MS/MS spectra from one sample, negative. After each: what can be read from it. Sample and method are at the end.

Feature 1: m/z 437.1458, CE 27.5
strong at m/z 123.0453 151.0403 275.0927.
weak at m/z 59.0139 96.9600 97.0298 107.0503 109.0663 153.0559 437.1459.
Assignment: C21H25O10-; most likely C21H26O10 as [M-H]-. No structure assigned.
Fragment ions: m/z 437.1459 C21H25O10- precursor | m/z 275.0927 C15H15O5- loss of C6H10O5 | m/z 153.0559 C8H9O3- | m/z 151.0403 C8H7O3- | m/z 123.0453 C7H7O2- | m/z 109.0663 C7H9O- | m/z 107.0503 C7H7O- | m/z 97.0298 C5H5O2- | m/z 59.0139 C2H3O2-

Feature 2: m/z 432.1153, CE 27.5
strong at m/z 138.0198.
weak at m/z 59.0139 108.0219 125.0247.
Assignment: C17H22NO12-; most likely C17H23NO12 as [M-H]-. No structure assigned.
Fragment ions: m/z 138.0198 C6H4NO3- | m/z 108.0219 C6H4O2-•
Chance of each structure for C17H23NO12 [M-H]-: 46% O=[N+]([O-])c1ccc(OC2OC(COC3OCC(O)C(O)C3O)C(O)C(O)C2O)cc1 | 8% O=[N+]([O-])c1ccc(OC2OC(COC3OC(CO)C(O)C3O)C(O)C(O)C2O)cc1 | 4% O=[N+]([O-])c1ccc(OC2OC(COC3OCC(O)(CO)C3O)C(O)C(O)C2O)cc1 (in silico) | 42% something else

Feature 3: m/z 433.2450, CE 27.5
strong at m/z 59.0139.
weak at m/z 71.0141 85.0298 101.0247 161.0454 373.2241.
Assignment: Composition C21H37O9-; not identified further.
Fragment ions: m/z 373.2241 C19H33O7- loss of C2H4O2 | m/z 101.0247 C4H5O3- | m/z 59.0139 C2H3O2-

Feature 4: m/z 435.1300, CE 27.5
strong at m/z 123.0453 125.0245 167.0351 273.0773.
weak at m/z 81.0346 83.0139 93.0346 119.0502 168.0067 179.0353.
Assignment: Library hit: Phloridzin; C21H24O10; [M-H]-; O=C(CCc1ccc(O)cc1)c1c(O)cc(O)cc1OC1OC(CO)C(O)C(O)C1O. Stereochemistry is not determined. Class: Flavonoids.
Fragment ions: m/z 273.0773 C15H13O5- loss of C6H10O5 | m/z 179.0353 C9H7O4- | m/z 167.0351 C8H7O4- | m/z 125.0245 C6H5O3- | m/z 123.0453 C7H7O2- | m/z 119.0502 C8H7O- | m/z 93.0346 C6H5O- | m/z 83.0139 C4H3O2- | m/z 81.0346 C5H5O-

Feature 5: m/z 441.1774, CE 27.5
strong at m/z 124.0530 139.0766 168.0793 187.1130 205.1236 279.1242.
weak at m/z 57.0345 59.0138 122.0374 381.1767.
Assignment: C21H29O10-; most likely C21H30O10 as [M-H]-. No structure assigned. Class: Prenol lipids.
Fragment ions: m/z 279.1242 C15H19O5- loss of C6H10O5 | m/z 205.1236 C13H17O2- | m/z 187.1130 C13H15O- | m/z 168.0793 C9H12O3-• | m/z 139.0766 C8H11O2- | m/z 124.0530 C7H8O2-• | m/z 122.0374 C7H6O2-• | m/z 59.0138 C2H3O2- | m/z 57.0345 C3H5O-

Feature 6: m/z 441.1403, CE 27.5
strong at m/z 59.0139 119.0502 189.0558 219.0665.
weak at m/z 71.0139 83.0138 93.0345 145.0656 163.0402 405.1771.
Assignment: Composition C20H25O11-; not identified further.
Fragment ions: m/z 219.0665 C12H11O4- | m/z 189.0558 C11H9O3- | m/z 163.0402 C9H7O3- | m/z 145.0656 C10H9O- | m/z 119.0502 C8H7O- | m/z 93.0345 C6H5O- | m/z 83.0138 C4H3O2- | m/z 71.0139 C3H3O2- | m/z 59.0139 C2H3O2-

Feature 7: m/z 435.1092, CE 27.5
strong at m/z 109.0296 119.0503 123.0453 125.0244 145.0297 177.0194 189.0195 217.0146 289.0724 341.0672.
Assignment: C24H19O8-; most likely C24H20O8 as [M-H]-. No structure assigned. Class: Flavonoids.
Fragment ions: m/z 341.0672 C18H13O7- loss of C6H6O | m/z 289.0724 C15H13O6- loss of C9H6O2 | m/z 177.0194 C9H5O4- | m/z 145.0297 C9H5O2- | m/z 125.0244 C6H5O3- | m/z 123.0453 C7H7O2- | m/z 119.0503 C8H7O- | m/z 109.0296 C6H5O2-

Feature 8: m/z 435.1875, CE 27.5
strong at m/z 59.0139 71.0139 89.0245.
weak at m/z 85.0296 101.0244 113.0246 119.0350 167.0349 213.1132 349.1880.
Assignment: Level 4: C19H31O11-.
Fragment ions: m/z 349.1880 C16H29O8- loss of C3H2O3 | m/z 213.1132 C11H17O4- | m/z 167.0349 C8H7O4- | m/z 119.0350 C4H7O4- | m/z 113.0246 C5H5O3- | m/z 101.0244 C4H5O3- | m/z 89.0245 C3H5O3- | m/z 85.0296 C4H5O2- | m/z 71.0139 C3H3O2- | m/z 59.0139 C2H3O2-

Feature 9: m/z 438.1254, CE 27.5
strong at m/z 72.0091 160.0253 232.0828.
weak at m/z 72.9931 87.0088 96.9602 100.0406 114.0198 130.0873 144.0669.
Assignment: The ion is best explained as C16H24NO13-.
Fragment ions: m/z 232.0828 C9H14NO6- | m/z 160.0253 C5H6NO5- | m/z 144.0669 C6H10NO3- | m/z 130.0873 C6H12NO2- | m/z 114.0198 C4H4NO3- | m/z 72.9931 C2HO3- | m/z 72.0091 C2H2NO2-

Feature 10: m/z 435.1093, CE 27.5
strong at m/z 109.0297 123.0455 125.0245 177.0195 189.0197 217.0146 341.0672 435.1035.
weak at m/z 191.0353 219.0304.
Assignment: C24H19O8-; most likely C24H20O8 as [M-H]-. No structure assigned. Class: Flavonoids.
Fragment ions: m/z 341.0672 C18H13O7- loss of C6H6O | m/z 219.0304 C11H7O5- | m/z 191.0353 C10H7O4- | m/z 177.0195 C9H5O4- | m/z 125.0245 C6H5O3- | m/z 123.0455 C7H7O2- | m/z 109.0297 C6H5O2-
Chance of each structure for C24H20O8 [M-H]-: 9% O=C1CC(c2ccc(O)cc2)c2c(O)cc3c(c2O1)CC(O)C(c1ccc(O)c(O)c1)O3 (in silico) | 8% O=C1CC(c2ccc(O)cc2)c2c(cc(O)c3c2OC(c2ccc(O)c(O)c2)C(O)C3)O1 | 83% something else

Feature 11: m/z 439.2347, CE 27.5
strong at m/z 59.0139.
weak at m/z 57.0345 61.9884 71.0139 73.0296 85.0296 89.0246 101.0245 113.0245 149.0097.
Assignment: C23H35O8-; most likely C23H36O8 as [M-H]-. No structure assigned. Class: Prenol lipids.
Fragment ions: m/z 101.0245 C4H5O3- | m/z 89.0246 C3H5O3- | m/z 85.0296 C4H5O2- | m/z 73.0296 C3H5O2- | m/z 71.0139 C3H3O2- | m/z 59.0139 C2H3O2-

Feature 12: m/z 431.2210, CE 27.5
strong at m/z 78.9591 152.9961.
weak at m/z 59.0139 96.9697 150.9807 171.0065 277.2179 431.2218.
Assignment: [M-H]- of LPA 18:3, C21H37O7P.
Fragment ions: m/z 431.2218 C21H36O7P- precursor | m/z 152.9961 C3H6O5P- | m/z 96.9697 H2O4P- | m/z 78.9591 O3P- | m/z 59.0139 C2H3O2-

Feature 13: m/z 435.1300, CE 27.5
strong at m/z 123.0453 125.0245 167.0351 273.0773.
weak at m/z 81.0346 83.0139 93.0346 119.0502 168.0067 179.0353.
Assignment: [M-H]-, C21H24O10, O=C(CCc1ccc(O)cc1)c1c(O)cc(O)cc1OC1OC(CO)C(O)C(O)C1O, Phloridzin [level 2] Stereochemistry is not determined. (Phenylpropanoids and polyketides > Flavonoids).
Fragment ions: m/z 273.0773 C15H13O5- loss of C6H10O5 | m/z 179.0353 C9H7O4- | m/z 167.0351 C8H7O4- | m/z 125.0245 C6H5O3- | m/z 123.0453 C7H7O2- | m/z 119.0502 C8H7O- | m/z 93.0346 C6H5O- | m/z 83.0139 C4H3O2- | m/z 81.0346 C5H5O-

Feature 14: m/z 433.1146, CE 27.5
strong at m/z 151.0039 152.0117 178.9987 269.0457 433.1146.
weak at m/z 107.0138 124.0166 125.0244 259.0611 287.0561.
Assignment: C21H22O10, seen as [M-H]-. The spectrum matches Engeletin, CC1OC(OC2C(=O)c3c(O)cc(O)cc3OC2c2ccc(O)cc2)C(O)C(O)C1O (MSI level 2). Isomers are not excluded. Class: Phenylpropanoids and polyketides / Flavonoids.
Fragment ions: m/z 433.1146 C21H21O10- precursor | m/z 287.0561 C15H11O6- loss of C6H10O4 | m/z 269.0457 C15H9O5- loss of C6H12O5 | m/z 259.0611 C14H11O5- loss of C7H10O5 | m/z 152.0117 C7H4O4-• | m/z 125.0244 C6H5O3- | m/z 124.0166 C6H4O3-•

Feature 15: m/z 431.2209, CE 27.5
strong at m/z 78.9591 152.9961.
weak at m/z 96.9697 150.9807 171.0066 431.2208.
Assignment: [M-H]- of LPA 18:3, C21H37O7P.
Fragment ions: m/z 431.2208 C21H36O7P- precursor | m/z 152.9961 C3H6O5P- | m/z 96.9697 H2O4P- | m/z 78.9591 O3P-

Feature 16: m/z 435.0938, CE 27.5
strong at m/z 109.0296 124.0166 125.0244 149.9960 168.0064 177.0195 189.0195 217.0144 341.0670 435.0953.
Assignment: C20H19O11-; most likely C20H20O11 as [M-H]-. No structure assigned.
Fragment ions: m/z 435.0953 C20H19O11- precursor | m/z 341.0670 C18H13O7- loss of C2H6O4 | m/z 177.0195 C9H5O4- | m/z 168.0064 C7H4O5-• | m/z 125.0244 C6H5O3- | m/z 124.0166 C6H4O3-• | m/z 109.0296 C6H5O2-

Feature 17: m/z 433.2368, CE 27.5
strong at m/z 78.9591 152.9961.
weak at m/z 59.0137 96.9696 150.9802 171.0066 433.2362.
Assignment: C21H38O7P-; most likely C21H39O7P as [M-H]-. No structure assigned. Class: Glycerophospholipids.
Fragment ions: m/z 433.2362 C21H38O7P- precursor | m/z 152.9961 C3H6O5P- | m/z 96.9696 H2O4P- | m/z 78.9591 O3P-

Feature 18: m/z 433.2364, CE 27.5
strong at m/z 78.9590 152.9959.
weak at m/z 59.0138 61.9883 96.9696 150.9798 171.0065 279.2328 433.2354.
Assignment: C21H38O7P-; most likely C21H39O7P as [M-H]-. No structure assigned. Class: Glycerophospholipids.
Fragment ions: m/z 433.2354 C21H38O7P- precursor | m/z 152.9959 C3H6O5P- | m/z 96.9696 H2O4P- | m/z 78.9590 O3P-

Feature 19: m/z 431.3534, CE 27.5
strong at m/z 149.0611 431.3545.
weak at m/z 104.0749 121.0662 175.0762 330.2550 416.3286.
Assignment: C28H47O3-; most likely C28H48O3 as [M-H]-. No structure assigned. Class: Prenol lipids.
Fragment ions: m/z 431.3545 C28H47O3- precursor | m/z 149.0611 C9H9O2- | m/z 121.0662 C8H9O-
Chance of each structure for C28H48O3 [M-H]-: 12% 13'-Hydroxy-gamma-tocopherol, Cc1c(O)cc2c(c1C)OC(C)(CCCC(C)CCCC(C)CCCC(C)CO)CC2 | 6% Cc1cc(O)c(C)c2c1OC(C)(CCCC(C)CCCC(C)CCCC(C)CO)CC2 (in silico) | 82% something else

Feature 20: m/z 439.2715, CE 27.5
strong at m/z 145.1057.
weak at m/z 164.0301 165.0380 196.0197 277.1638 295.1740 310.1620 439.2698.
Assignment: No confident match or formula.

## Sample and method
Species named by the depositors: Cercis glabra
MS platform: Q Exactive
Project: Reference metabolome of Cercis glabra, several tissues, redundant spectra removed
